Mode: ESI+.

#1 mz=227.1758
83.0857 40 C6H11+
100.1121 999 C6H14N+
166.9155 75
209.1650 286 C12H21N2O+
227.1756 479 C12H23N2O2+ (precursor)
ID: The ion is C12H23N2O2+. Estimated probability 1.00. tR 50 s.

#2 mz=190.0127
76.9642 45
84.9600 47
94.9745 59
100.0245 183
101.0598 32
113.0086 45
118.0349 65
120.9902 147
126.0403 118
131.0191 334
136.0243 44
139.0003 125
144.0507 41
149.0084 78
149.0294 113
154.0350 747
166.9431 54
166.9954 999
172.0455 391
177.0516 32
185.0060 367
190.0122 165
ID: No annotation. tR 52 s.

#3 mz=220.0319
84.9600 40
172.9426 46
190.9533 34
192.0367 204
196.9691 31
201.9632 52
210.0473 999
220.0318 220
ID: No annotation. tR 54 s.

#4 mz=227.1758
83.0859 40
90.9767 36
100.1121 999 C6H14N+
156.1021 142 C8H14NO2+
166.9152 41
209.1650 325 C12H21N2O+
227.1756 598 C12H23N2O2+ (precursor)
ID: The ion is C12H23N2O2+. Estimated probability 1.00. tR 56 s.

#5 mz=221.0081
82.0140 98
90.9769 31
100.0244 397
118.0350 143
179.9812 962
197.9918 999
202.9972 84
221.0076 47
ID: Not annotated. tR 61 s.

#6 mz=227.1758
83.0857 44 C6H11+
90.9767 54
100.1121 999 C6H14N+
209.1649 277 C12H21N2O+
227.1754 513 C12H23N2O2+ (precursor)
ID: The ion is C12H23N2O2+. Estimated probability 1.00. tR 62 s.

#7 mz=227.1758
83.0858 44 C6H11+
90.9767 82
100.1121 999 C6H14N+
209.1650 344 C12H21N2O+
227.1756 529 C12H23N2O2+ (precursor)
ID: The ion is C12H23N2O2+. Estimated probability 1.00. tR 67 s.

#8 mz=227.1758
83.0857 39
90.9767 108
100.1121 999 C6H14N+
209.1651 335 C12H21N2O+
227.1757 502 C12H23N2O2+ (precursor)
ID: The ion is C12H23N2O2+. Estimated probability 1.00. tR 72 s.

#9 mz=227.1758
83.0858 46 C6H11+
90.9767 78
100.1121 999 C6H14N+
209.1649 306 C12H21N2O+
227.1754 469 C12H23N2O2+ (precursor)
ID: The ion is C12H23N2O2+. Estimated probability 1.00. tR 79 s.

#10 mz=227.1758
83.0858 36
90.9767 67
100.1122 999 C6H14N+
209.1652 330 C12H21N2O+
227.1757 541 C12H23N2O2+ (precursor)
ID: The ion is C12H23N2O2+. Estimated probability 1.00. tR 84 s.

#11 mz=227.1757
83.0857 47 C6H11+
100.1121 999 C6H14N+
209.1649 310 C12H21N2O+
227.1755 491 C12H23N2O2+ (precursor)
ID: The ion is C12H23N2O2+. Estimated probability 1.00. tR 95 s.

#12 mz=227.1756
83.0858 42 C6H11+
100.1122 999 C6H14N+
209.1650 315 C12H21N2O+
227.1757 479 C12H23N2O2+ (precursor)
ID: The ion is C12H23N2O2+. Estimated probability 1.00. tR 101 s.

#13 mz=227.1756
83.0857 40 C6H11+
90.9767 52
100.1122 999 C6H14N+
209.1650 304 C12H21N2O+
227.1756 470 C12H23N2O2+ (precursor)
ID: The ion is C12H23N2O2+. Estimated probability 1.00. tR 106 s.

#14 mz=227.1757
83.0856 39
90.9768 54
100.1121 999 C6H14N+
209.1650 318 C12H21N2O+
227.1756 512 C12H23N2O2+ (precursor)
ID: The ion is C12H23N2O2+. Estimated probability 1.00. tR 111 s.

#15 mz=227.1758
83.0856 37
90.9767 63
100.1121 999 C6H14N+
209.1650 309 C12H21N2O+
227.1755 463 C12H23N2O2+ (precursor)
ID: The ion is C12H23N2O2+. Estimated probability 1.00. tR 117 s.

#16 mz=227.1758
83.0858 35
90.9767 66
100.1121 999 C6H14N+
209.1649 299 C12H21N2O+
227.1756 466 C12H23N2O2+ (precursor)
ID: The ion is C12H23N2O2+. Estimated probability 1.00. tR 122 s.

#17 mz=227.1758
83.0857 36
90.9767 72
100.1122 999 C6H14N+
209.1651 299 C12H21N2O+
227.1756 484 C12H23N2O2+ (precursor)
ID: The ion is C12H23N2O2+. Estimated probability 1.00. tR 128 s.

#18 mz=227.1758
83.0856 39
90.9768 86
100.1122 999 C6H14N+
209.1649 312 C12H21N2O+
227.1756 470 C12H23N2O2+ (precursor)
ID: The ion is C12H23N2O2+. Estimated probability 1.00. tR 133 s.

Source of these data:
Study organism: Coral
MS platform: Q Exactive
Title: Coral Organelles
